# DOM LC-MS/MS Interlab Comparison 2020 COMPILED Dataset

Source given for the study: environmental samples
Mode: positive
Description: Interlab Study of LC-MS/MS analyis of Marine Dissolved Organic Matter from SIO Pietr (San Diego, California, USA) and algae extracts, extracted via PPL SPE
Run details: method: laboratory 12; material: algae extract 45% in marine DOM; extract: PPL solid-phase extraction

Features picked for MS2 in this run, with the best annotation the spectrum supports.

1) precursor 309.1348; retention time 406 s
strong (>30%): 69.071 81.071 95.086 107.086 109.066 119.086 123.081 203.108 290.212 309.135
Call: Likely formula C16H20O6 ([M+H]+, ion C16H21O6+). (p = 0.92).
Fragment ions: 69.071 C5H9+; 81.071 C6H9+; 95.086 C7H11+; 107.086 C8H11+; 109.066 C7H9O+; 119.086 C9H11+ (loss of C7H10O6); 203.108 C13H15O2+ (loss of C3H6O4); 309.135 C16H21O6+ (precursor)

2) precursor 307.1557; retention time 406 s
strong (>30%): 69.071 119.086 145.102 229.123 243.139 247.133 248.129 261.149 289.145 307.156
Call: Likely formula C17H22O5 ([M+H]+, ion C17H23O5+). (p = 0.85).
Fragment ions: 69.071 C5H9+; 119.086 C9H11+ (loss of C8H12O5); 145.102 C11H13+ (loss of C6H10O5); 229.123 C15H17O2+ (loss of C2H6O3); 243.139 C16H19O2+ (loss of CH2O2 + H2O); 261.149 C16H21O3+ (loss of CH2O2); 289.145 C17H21O4+ (loss of H2O); 307.156 C17H23O5+ (precursor)
Candidates for C17H22O5 [M+H]+, with the chance of each: Tenulin, CC1CC2OC(=O)C3(C)C2C(OC3(C)O)C2(C)C(=O)C=CC12: 0.35; Arnicolide A, CC(=O)OC1C2C(CC(C)C3C=CC(=O)C31C)OC(=O)C2C: 0.06; not listed: 0.59

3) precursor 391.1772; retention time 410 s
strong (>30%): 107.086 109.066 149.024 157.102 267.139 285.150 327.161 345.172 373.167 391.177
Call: Ion formula C21H27O7+; adduct and structure open. (p = 1.00).
Fragment ions: 107.086 C8H11+; 109.066 C7H9O+; 149.024 C8H5O3+; 157.102 C12H13+; 267.139 C18H19O2+ (loss of C3H8O5); 285.150 C18H21O3+ (loss of C3H6O4); 327.161 C20H23O4+ (loss of CH2O2 + H2O); 345.172 C20H25O5+ (loss of CH2O2); 373.167 C21H25O6+ (loss of H2O); 391.177 C21H27O7+ (precursor)

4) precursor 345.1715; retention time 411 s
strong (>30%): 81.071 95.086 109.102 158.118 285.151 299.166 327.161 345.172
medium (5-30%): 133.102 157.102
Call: Ion formula C20H25O5+; adduct and structure open. May be an in-source fragment. (p = 1.00).
Fragment ions: 81.071 C6H9+; 95.086 C7H11+; 109.102 C8H13+; 157.102 C12H13+ (loss of C8H12O5); 285.151 C18H21O3+ (loss of C2H4O2); 299.166 C19H23O3+ (loss of CH2O2); 327.161 C20H23O4+ (loss of H2O); 345.172 C20H25O5+ (precursor)

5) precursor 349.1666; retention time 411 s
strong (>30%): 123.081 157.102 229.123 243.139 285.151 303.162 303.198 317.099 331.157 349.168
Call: Ion formula C19H25O6+; adduct and structure open. (p = 1.00).
Fragment ions: 157.102 C12H13+ (loss of C7H12O6); 229.123 C15H17O2+ (loss of C4H8O4); 243.139 C16H19O2+ (loss of C3H6O4); 285.151 C18H21O3+ (loss of CH2O2 + H2O); 303.162 C18H23O4+ (loss of CH2O2); 331.157 C19H23O5+ (loss of H2O); 349.168 C19H25O6+ (precursor)

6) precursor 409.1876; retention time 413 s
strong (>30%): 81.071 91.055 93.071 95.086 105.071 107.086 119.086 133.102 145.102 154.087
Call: Likely formula C21H28O8 ([M+H]+, ion C21H29O8+). (p = 0.94).
Fragment ions: 81.071 C6H9+; 91.055 C7H7+; 93.071 C7H9+; 95.086 C7H11+; 105.071 C8H9+; 107.086 C8H11+; 119.086 C9H11+; 145.102 C11H13+

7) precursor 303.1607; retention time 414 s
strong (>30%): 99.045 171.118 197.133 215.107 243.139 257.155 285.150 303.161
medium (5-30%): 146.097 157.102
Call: Ion formula C18H23O4+; adduct and structure open. (p = 1.00).
Fragment ions: 99.045 C5H7O2+; 157.102 C12H13+ (loss of C6H10O4); 171.118 C13H15+ (loss of C5H8O4); 197.133 C15H17+ (loss of C3H6O4); 215.107 C14H15O2+ (loss of C4H8O2); 243.139 C16H19O2+ (loss of C2H4O2); 257.155 C17H21O2+ (loss of CH2O2); 285.150 C18H21O3+ (loss of H2O); 303.161 C18H23O4+ (precursor)

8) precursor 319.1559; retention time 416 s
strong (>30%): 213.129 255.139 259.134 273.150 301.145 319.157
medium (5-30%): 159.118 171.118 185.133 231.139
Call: Ion formula C18H23O5+; adduct and structure open. (p = 1.00).
Fragment ions: 159.118 C12H15+ (loss of C6H8O5); 171.118 C13H15+ (loss of C5H8O5); 185.133 C14H17+ (loss of C4H6O5); 213.129 C15H17O+ (loss of C3H6O4); 231.139 C15H19O2+ (loss of C3H4O3); 255.139 C17H19O2+ (loss of CH2O2 + H2O); 259.134 C16H19O3+ (loss of C2H4O2); 273.150 C17H21O3+ (loss of CH2O2); 301.145 C18H21O4+ (loss of H2O); 319.157 C18H23O5+ (precursor)

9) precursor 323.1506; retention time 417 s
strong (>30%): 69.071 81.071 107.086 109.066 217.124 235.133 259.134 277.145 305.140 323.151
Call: Likely formula C17H22O6 ([M+H]+, ion C17H23O6+). (p = 0.92).
Fragment ions: 69.071 C5H9+; 81.071 C6H9+; 107.086 C8H11+; 109.066 C7H9O+; 217.124 C14H17O2+ (loss of C3H6O4); 259.134 C16H19O3+ (loss of CH2O2 + H2O); 277.145 C16H21O4+ (loss of CH2O2); 305.140 C17H21O5+ (loss of H2O); 323.151 C17H23O6+ (precursor)

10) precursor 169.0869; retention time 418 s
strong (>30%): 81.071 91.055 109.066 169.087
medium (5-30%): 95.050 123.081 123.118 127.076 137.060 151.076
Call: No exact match. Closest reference: Vanylglycol, COc1cc(C(O)CO)ccc1O ([M+H-H2O]+ 167.0703), shifted by +2.0157 (+H2). 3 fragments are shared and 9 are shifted. That gives C9H13O3+. The scaffold is a hypothesis.
Fragment ions: 81.071 C6H9+ (loss of C3H4O3); 91.055 C7H7+ (loss of C2H6O3); 95.050 C6H7O+ (loss of C3H6O2); 109.066 C7H9O+ (loss of C2H4O2); 127.076 C7H11O2+ (loss of C2H2O); 137.060 C8H9O2+ (loss of CH4O); 151.076 C9H11O2+ (loss of H2O); 169.087 C9H13O3+ (precursor)

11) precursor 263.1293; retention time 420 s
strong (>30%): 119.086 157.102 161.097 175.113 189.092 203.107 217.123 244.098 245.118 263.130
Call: Ion formula C15H19O4+; adduct and structure open. (p = 1.00).
Fragment ions: 119.086 C9H11+ (loss of C6H8O4); 157.102 C12H13+ (loss of C3H6O4); 161.097 C11H13O+ (loss of C4H6O3); 175.113 C12H15O+ (loss of C3H4O3); 189.092 C12H13O2+ (loss of C3H6O2); 203.107 C13H15O2+ (loss of C2H4O2); 217.123 C14H17O2+ (loss of CH2O2); 245.118 C15H17O3+ (loss of H2O); 263.130 C15H19O4+ (precursor)

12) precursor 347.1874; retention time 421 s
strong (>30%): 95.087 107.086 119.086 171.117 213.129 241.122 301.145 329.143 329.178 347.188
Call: Ion formula C20H27O5+; adduct and structure open. (p = 1.00).
Fragment ions: 95.087 C7H11+; 107.086 C8H11+; 119.086 C9H11+; 171.117 C13H15+ (loss of C7H12O5); 213.129 C15H17O+ (loss of C5H10O4); 301.145 C18H21O4+ (loss of C2H6O); 329.178 C20H25O4+ (loss of H2O); 347.188 C20H27O5+ (precursor)

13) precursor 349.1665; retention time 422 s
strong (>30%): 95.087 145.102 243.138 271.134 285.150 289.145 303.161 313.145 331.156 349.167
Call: Likely formula C19H24O6 ([M+H]+, ion C19H25O6+). (p = 0.86).
Fragment ions: 95.087 C7H11+; 145.102 C11H13+; 243.138 C16H19O2+ (loss of C3H6O4); 271.134 C17H19O3+ (loss of C2H6O3); 285.150 C18H21O3+ (loss of CH2O2 + H2O); 289.145 C17H21O4+ (loss of C2H4O2); 303.161 C18H23O4+ (loss of CH2O2); 313.145 C19H21O4+ (loss of 2 H2O); 331.156 C19H23O5+ (loss of H2O); 349.167 C19H25O6+ (precursor)

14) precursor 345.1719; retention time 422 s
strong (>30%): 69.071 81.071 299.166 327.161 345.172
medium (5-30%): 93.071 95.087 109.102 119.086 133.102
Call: Ion formula C20H25O5+; adduct and structure open. (p = 1.00).
Fragment ions: 69.071 C5H9+; 81.071 C6H9+; 93.071 C7H9+; 95.087 C7H11+; 109.102 C8H13+; 119.086 C9H11+; 299.166 C19H23O3+ (loss of CH2O2); 327.161 C20H23O4+ (loss of H2O); 345.172 C20H25O5+ (precursor)

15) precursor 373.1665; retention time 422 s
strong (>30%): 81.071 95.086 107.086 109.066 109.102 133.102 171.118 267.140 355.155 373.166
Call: Ion formula C21H25O6+; adduct and structure open. (p = 1.00).
Fragment ions: 81.071 C6H9+; 95.086 C7H11+; 107.086 C8H11+; 109.066 C7H9O+; 109.102 C8H13+; 171.118 C13H15+; 267.140 C18H19O2+ (loss of C3H6O4); 355.155 C21H23O5+ (loss of H2O); 373.166 C21H25O6+ (precursor)

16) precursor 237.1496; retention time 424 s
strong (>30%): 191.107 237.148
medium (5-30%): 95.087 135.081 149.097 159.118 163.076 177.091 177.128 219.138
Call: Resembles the [M+H-2H2O]+ spectrum of Dihydroartemisinin (CC1CCC2C(C)C(O)OC3OC4(C)CCC1C32OO4, m/z 249.1485); the precursor differs by -C. (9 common, 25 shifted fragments) Ion formula C14H21O3+. Treat the relationship as a lead only.
Fragment ions: 95.087 C7H11+ (loss of C7H10O3); 149.097 C10H13O+ (loss of C4H8O2); 159.118 C12H15+ (loss of C2H6O3); 177.128 C12H17O+ (loss of C2H4O2); 191.107 C12H15O2+ (loss of C2H6O); 219.138 C14H19O2+ (loss of H2O); 237.148 C14H21O3+ (precursor)

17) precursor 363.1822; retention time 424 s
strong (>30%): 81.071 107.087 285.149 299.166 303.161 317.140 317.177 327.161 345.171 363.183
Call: Likely formula C20H26O6 ([M+H]+, ion C20H27O6+). (p = 0.83).
Fragment ions: 81.071 C6H9+; 107.087 C8H11+; 285.149 C18H21O3+ (loss of C2H6O3); 299.166 C19H23O3+ (loss of CH2O2 + H2O); 303.161 C18H23O4+ (loss of C2H4O2); 317.140 C18H21O5+ (loss of C2H6O); 317.177 C19H25O4+ (loss of CH2O2); 327.161 C20H23O4+ (loss of 2 H2O); 345.171 C20H25O5+ (loss of H2O); 363.183 C20H27O6+ (precursor)

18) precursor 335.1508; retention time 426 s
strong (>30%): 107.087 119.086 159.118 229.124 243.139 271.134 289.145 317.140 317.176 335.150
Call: Ion formula C18H23O6+; adduct and structure open. (p = 0.92).
Fragment ions: 107.087 C8H11+; 119.086 C9H11+; 159.118 C12H15+ (loss of C6H8O6); 229.124 C15H17O2+ (loss of C3H6O4); 243.139 C16H19O2+ (loss of C2H4O4); 271.134 C17H19O3+ (loss of CH2O2 + H2O); 289.145 C17H21O4+ (loss of CH2O2); 317.140 C18H21O5+ (loss of H2O); 335.150 C18H23O6+ (precursor)

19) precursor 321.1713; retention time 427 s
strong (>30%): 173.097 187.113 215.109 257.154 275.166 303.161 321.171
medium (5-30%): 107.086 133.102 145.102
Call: Likely formula C18H24O5 ([M+H]+, ion C18H25O5+). (p = 0.84).
Fragment ions: 107.086 C8H11+; 145.102 C11H13+ (loss of C7H12O5); 173.097 C12H13O+ (loss of C6H12O4); 187.113 C13H15O+ (loss of C5H10O4); 215.109 C14H15O2+ (loss of C4H10O3); 257.154 C17H21O2+ (loss of CH2O2 + H2O); 275.166 C17H23O3+ (loss of CH2O2); 303.161 C18H23O4+ (loss of H2O); 321.171 C18H25O5+ (precursor)

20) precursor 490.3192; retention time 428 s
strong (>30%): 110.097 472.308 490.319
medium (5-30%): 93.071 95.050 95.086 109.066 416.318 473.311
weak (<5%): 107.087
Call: Ion formula C28H44NO6+; adduct and structure open. (p = 1.00).
Fragment ions: 93.071 C7H9+; 95.050 C6H7O+; 95.086 C7H11+; 107.087 C8H11+; 109.066 C7H9O+; 110.097 C7H12N+; 416.318 C26H42NO3+ (loss of C2H2O3); 472.308 C28H42NO5+ (loss of H2O); 490.319 C28H44NO6+ (precursor)

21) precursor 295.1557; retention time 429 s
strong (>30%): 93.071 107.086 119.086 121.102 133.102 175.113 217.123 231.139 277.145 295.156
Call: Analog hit: Dihydroartemisinin | CC1CCC2C(C)C(O)OC3OC4(C)CCC1C32OO4 | [M+H-2H2O]+ | delta +46.0055 | +CH2O2. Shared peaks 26, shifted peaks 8. Ion formula C16H23O5+. The scaffold is a hypothesis.
Fragment ions: 93.071 C7H9+; 107.086 C8H11+ (loss of C8H12O5); 119.086 C9H11+ (loss of C7H12O5); 175.113 C12H15O+ (loss of C4H8O4); 217.123 C14H17O2+ (loss of C2H6O3); 231.139 C15H19O2+ (loss of CH2O2 + H2O); 277.145 C16H21O4+ (loss of H2O); 295.156 C16H23O5+ (precursor)

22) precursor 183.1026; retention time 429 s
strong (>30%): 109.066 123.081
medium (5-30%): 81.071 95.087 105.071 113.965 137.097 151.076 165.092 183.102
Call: Ion formula C10H15O3+; adduct and structure open. (p = 0.99).
Fragment ions: 81.071 C6H9+ (loss of C4H6O3); 95.087 C7H11+ (loss of C3H4O3); 105.071 C8H9+ (loss of C2H6O3); 109.066 C7H9O+ (loss of C3H6O2); 137.097 C9H13O+ (loss of CH2O2); 151.076 C9H11O2+ (loss of CH4O); 165.092 C10H13O2+ (loss of H2O); 183.102 C10H15O3+ (precursor)

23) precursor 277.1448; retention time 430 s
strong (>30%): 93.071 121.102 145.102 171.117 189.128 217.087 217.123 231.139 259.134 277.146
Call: Level 3: related to the [M+H]+ ion of Burrodin, C=C1C(=O)OC2CC(C)C3C(O)CC(=O)C3(C)CC12, with +C (+12.0000 Da). 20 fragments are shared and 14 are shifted. So [M+H]+ of C16H20O4. The link is tentative. Possibly an in-source product of 21.
Fragment ions: 93.071 C7H9+ (loss of C9H12O4); 145.102 C11H13+ (loss of C5H8O4); 171.117 C13H15+ (loss of C3H6O4); 189.128 C13H17O+ (loss of C3H4O3); 217.123 C14H17O2+ (loss of C2H4O2); 231.139 C15H19O2+ (loss of CH2O2); 259.134 C16H19O3+ (loss of H2O); 277.146 C16H21O4+ (precursor)

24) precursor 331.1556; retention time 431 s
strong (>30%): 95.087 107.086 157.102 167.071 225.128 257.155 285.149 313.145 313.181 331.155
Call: Ion formula C19H23O5+; adduct and structure open. (p = 1.00).
Fragment ions: 95.087 C7H11+; 107.086 C8H11+; 157.102 C12H13+ (loss of C7H10O5); 167.071 C9H11O3+ (loss of C10H12O2); 225.128 C16H17O+ (loss of C3H6O4); 257.155 C17H21O2+ (loss of C2H2O3); 285.149 C18H21O3+ (loss of CH2O2); 313.145 C19H21O4+ (loss of H2O); 331.155 C19H23O5+ (precursor)

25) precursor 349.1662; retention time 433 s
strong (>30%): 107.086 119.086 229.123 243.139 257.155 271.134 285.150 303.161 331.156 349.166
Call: Ion formula C19H25O6+; adduct and structure open. (p = 1.00).
Fragment ions: 107.086 C8H11+; 119.086 C9H11+; 229.123 C15H17O2+ (loss of C4H8O4); 243.139 C16H19O2+ (loss of C3H6O4); 257.155 C17H21O2+ (loss of C2H4O4); 271.134 C17H19O3+ (loss of C2H6O3); 285.150 C18H21O3+ (loss of CH2O2 + H2O); 303.161 C18H23O4+ (loss of CH2O2); 331.156 C19H23O5+ (loss of H2O); 349.166 C19H25O6+ (precursor)

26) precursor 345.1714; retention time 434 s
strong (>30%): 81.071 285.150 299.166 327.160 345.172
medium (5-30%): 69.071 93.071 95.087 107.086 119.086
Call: Ion formula C20H25O5+; adduct and structure open. (p = 1.00).
Fragment ions: 69.071 C5H9+; 81.071 C6H9+; 93.071 C7H9+; 95.087 C7H11+; 107.086 C8H11+; 119.086 C9H11+; 285.150 C18H21O3+ (loss of C2H4O2); 299.166 C19H23O3+ (loss of CH2O2); 327.160 C20H23O4+ (loss of H2O); 345.172 C20H25O5+ (precursor)

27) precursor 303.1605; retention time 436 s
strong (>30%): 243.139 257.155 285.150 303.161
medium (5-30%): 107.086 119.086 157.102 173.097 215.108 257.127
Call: Ion formula C18H23O4+; adduct and structure open. (p = 1.00).
Fragment ions: 107.086 C8H11+ (loss of C10H12O4); 119.086 C9H11+ (loss of C9H12O4); 157.102 C12H13+ (loss of C6H10O4); 173.097 C12H13O+ (loss of C6H10O3); 215.108 C14H15O2+ (loss of C4H8O2); 243.139 C16H19O2+ (loss of C2H4O2); 257.155 C17H21O2+ (loss of CH2O2); 285.150 C18H21O3+ (loss of H2O); 303.161 C18H23O4+ (precursor)

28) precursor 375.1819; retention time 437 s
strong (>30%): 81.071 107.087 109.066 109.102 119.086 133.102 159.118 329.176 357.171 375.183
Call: Ion formula C21H27O6+; adduct and structure open. (p = 1.00).
Fragment ions: 81.071 C6H9+; 107.087 C8H11+; 109.066 C7H9O+; 109.102 C8H13+; 119.086 C9H11+; 159.118 C12H15+; 329.176 C20H25O4+ (loss of CH2O2); 357.171 C21H25O5+ (loss of H2O); 375.183 C21H27O6+ (precursor)

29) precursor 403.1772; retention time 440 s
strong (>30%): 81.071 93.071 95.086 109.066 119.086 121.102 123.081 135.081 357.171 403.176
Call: Ion formula C22H27O7+; adduct and structure open. (p = 1.00).
Fragment ions: 81.071 C6H9+; 93.071 C7H9+; 95.086 C7H11+; 109.066 C7H9O+; 119.086 C9H11+; 357.171 C21H25O5+ (loss of CH2O2); 403.176 C22H27O7+ (precursor)

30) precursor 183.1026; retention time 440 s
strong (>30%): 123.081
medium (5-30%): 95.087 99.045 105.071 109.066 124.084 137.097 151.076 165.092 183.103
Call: Ion formula C10H15O3+; adduct and structure open. (p = 1.00).
Fragment ions: 95.087 C7H11+ (loss of C3H4O3); 99.045 C5H7O2+ (loss of C5H8O); 105.071 C8H9+ (loss of C2H6O3); 109.066 C7H9O+ (loss of C3H6O2); 137.097 C9H13O+ (loss of CH2O2); 151.076 C9H11O2+ (loss of CH4O); 165.092 C10H13O2+ (loss of H2O); 183.103 C10H15O3+ (precursor)
